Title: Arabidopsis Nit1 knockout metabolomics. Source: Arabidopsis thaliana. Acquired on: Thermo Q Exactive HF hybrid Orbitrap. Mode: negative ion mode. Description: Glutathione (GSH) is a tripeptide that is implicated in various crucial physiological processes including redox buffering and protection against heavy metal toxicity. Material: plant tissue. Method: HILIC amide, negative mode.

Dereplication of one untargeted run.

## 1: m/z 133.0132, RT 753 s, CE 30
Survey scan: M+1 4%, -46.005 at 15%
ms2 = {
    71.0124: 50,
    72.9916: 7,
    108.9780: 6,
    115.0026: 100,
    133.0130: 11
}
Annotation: Fragments: 115.0026 C4H3O4-, 72.9916 C2HO3-, 71.0124 C3H3O2-. The ion is C4H5O5-.

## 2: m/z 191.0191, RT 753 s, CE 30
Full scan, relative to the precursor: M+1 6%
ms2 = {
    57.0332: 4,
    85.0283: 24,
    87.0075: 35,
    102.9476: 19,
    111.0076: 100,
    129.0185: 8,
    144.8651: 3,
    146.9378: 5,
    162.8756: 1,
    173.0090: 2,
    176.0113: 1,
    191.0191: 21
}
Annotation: Assigned ions: 129.0185 C5H5O4-, 111.0076 C5H3O3-, 87.0075 C3H3O3-, 85.0283 C4H5O2-. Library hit: Citric acid; C6H8O7; [M-H]-; O=C(O)CC(O)(CC(=O)O)C(=O)O. Class: Organic acids and derivatives / Carboxylic acids and derivatives.

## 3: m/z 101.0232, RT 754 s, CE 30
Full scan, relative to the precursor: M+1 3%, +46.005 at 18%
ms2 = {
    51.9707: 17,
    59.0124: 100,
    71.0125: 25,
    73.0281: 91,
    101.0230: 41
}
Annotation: Fragment formulas: 73.0281 C3H5O2-, 71.0125 C3H3O2-, 59.0124 C2H3O2-. The ion is C4H5O3-.

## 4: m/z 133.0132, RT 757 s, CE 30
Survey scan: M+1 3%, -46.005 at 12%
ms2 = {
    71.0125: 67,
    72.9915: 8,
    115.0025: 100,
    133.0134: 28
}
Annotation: Fragments: 115.0025 C4H3O4-, 72.9915 C2HO3-, 71.0125 C3H3O2-. The ion is C4H5O5-.

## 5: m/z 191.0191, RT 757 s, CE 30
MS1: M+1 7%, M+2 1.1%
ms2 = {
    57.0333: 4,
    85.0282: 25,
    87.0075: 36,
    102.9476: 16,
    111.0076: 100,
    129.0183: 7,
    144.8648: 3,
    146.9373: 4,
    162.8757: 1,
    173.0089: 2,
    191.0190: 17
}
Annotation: Peaks explained: 129.0183 C5H5O4-, 111.0076 C5H3O3-, 87.0075 C3H3O3-, 85.0282 C4H5O2-. Level 2: Citric acid | C6H8O7 | [M-H]- | O=C(O)CC(O)(CC(=O)O)C(=O)O. Belongs to Organic acids and derivatives > Carboxylic acids and derivatives.

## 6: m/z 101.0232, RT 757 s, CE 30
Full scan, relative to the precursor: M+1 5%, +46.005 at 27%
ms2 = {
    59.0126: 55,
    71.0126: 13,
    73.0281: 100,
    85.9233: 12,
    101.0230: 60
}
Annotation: Fragment formulas: 73.0281 C3H5O2-, 71.0126 C3H3O2-, 59.0126 C2H3O2-. The ion is C4H5O3-.

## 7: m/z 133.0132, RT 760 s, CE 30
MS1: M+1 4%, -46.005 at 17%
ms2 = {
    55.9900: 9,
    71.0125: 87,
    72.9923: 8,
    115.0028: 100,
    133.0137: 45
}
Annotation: Fragments: 115.0028 C4H3O4-, 72.9923 C2HO3-, 71.0125 C3H3O2-. The ion is C4H5O5-.

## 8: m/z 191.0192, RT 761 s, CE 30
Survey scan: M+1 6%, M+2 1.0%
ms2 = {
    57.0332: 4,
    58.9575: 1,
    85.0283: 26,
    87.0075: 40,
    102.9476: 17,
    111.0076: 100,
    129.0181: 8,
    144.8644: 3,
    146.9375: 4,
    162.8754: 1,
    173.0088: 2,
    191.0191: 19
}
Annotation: Main product ions: 129.0181 C5H5O4-, 111.0076 C5H3O3-, 87.0075 C3H3O3-, 85.0283 C4H5O2-. [M-H]- of Citric acid (C6H8O7); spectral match. O=C(O)CC(O)(CC(=O)O)C(=O)O. (Organic acids and derivatives / Carboxylic acids and derivatives)

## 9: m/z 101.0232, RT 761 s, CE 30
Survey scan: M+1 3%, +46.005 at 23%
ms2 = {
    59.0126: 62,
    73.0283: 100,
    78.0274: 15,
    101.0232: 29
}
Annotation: Main product ions: 73.0283 C3H5O2-, 59.0126 C2H3O2-. The ion is C4H5O3-.

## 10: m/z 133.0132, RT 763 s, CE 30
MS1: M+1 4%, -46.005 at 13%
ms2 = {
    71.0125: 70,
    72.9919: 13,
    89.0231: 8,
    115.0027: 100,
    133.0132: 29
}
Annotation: Assigned ions: 115.0027 C4H3O4-, 71.0125 C3H3O2-. The ion is C4H5O5-.

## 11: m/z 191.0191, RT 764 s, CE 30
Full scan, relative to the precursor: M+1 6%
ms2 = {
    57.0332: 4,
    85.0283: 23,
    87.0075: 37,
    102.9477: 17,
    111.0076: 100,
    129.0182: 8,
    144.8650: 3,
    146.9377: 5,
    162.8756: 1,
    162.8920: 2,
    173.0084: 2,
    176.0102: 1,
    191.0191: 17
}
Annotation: Fragment formulas: 111.0076 C5H3O3-, 87.0075 C3H3O3-, 85.0283 C4H5O2-. Level 2: Citric acid | C6H8O7 | [M-H]- | O=C(O)CC(O)(CC(=O)O)C(=O)O. (Organic acids and derivatives / Carboxylic acids and derivatives)

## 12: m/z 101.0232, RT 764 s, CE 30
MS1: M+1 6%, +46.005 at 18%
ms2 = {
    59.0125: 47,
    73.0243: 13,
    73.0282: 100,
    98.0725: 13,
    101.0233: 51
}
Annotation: The ion is C4H5O3-.

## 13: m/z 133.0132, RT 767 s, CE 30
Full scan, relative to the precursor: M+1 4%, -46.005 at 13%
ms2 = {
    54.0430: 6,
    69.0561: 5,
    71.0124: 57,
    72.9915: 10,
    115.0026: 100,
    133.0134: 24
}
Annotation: Assigned ions: 115.0026 C4H3O4-, 72.9915 C2HO3-, 71.0124 C3H3O2-. The ion is C4H5O5-.

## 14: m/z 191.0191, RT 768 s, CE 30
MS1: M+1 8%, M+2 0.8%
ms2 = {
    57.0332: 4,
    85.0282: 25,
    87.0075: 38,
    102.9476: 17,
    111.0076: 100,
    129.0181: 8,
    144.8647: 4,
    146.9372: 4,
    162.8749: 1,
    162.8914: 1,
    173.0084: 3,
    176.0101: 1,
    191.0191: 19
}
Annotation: Main product ions: 129.0181 C5H5O4-, 111.0076 C5H3O3-, 87.0075 C3H3O3-, 85.0282 C4H5O2-. Putatively Citric acid (C6H8O7, [M-H]-): O=C(O)CC(O)(CC(=O)O)C(=O)O. Belongs to Organic acids and derivatives > Carboxylic acids and derivatives.

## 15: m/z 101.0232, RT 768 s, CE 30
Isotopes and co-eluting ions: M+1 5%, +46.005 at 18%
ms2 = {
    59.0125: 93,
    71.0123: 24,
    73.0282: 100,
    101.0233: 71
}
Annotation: Fragments: 73.0282 C3H5O2-, 71.0123 C3H3O2-, 59.0125 C2H3O2-. The ion is C4H5O3-.

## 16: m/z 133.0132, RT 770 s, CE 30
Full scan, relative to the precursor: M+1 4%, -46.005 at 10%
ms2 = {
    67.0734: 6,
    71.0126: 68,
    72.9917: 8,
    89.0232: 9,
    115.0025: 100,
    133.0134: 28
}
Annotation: Fragments: 115.0025 C4H3O4-, 89.0232 C3H5O3-, 72.9917 C2HO3-, 71.0126 C3H3O2-. The ion is C4H5O5-.

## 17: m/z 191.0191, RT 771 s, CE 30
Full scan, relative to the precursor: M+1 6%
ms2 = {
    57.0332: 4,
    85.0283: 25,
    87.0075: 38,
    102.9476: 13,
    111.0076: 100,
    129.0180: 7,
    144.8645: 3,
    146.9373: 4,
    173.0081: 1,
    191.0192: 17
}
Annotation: Assigned ions: 111.0076 C5H3O3-, 87.0075 C3H3O3-. [M-H]- of Citric acid (C6H8O7); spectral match. O=C(O)CC(O)(CC(=O)O)C(=O)O. Belongs to Organic acids and derivatives > Carboxylic acids and derivatives.

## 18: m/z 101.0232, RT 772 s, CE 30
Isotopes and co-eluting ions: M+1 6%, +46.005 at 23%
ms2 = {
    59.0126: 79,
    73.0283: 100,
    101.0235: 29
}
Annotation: Assigned ions: 73.0283 C3H5O2-, 59.0126 C2H3O2-. The ion is C4H5O3-.

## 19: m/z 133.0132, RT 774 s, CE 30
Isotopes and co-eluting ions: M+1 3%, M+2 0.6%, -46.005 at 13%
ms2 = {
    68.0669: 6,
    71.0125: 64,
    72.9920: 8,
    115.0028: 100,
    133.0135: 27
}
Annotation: Fragments: 115.0028 C4H3O4-, 71.0125 C3H3O2-. The ion is C4H5O5-.

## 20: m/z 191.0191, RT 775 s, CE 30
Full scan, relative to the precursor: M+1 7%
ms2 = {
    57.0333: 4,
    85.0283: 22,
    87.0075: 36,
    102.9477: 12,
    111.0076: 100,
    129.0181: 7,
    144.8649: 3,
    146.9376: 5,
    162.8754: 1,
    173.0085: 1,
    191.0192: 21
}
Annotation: Neutral losses: H2O (water) to 173.0085. [M-H]-, C6H8O7, O=C(O)CC(O)(CC(=O)O)C(=O)O, Citric acid [level 2]. Class: Carboxylic acids and derivatives.
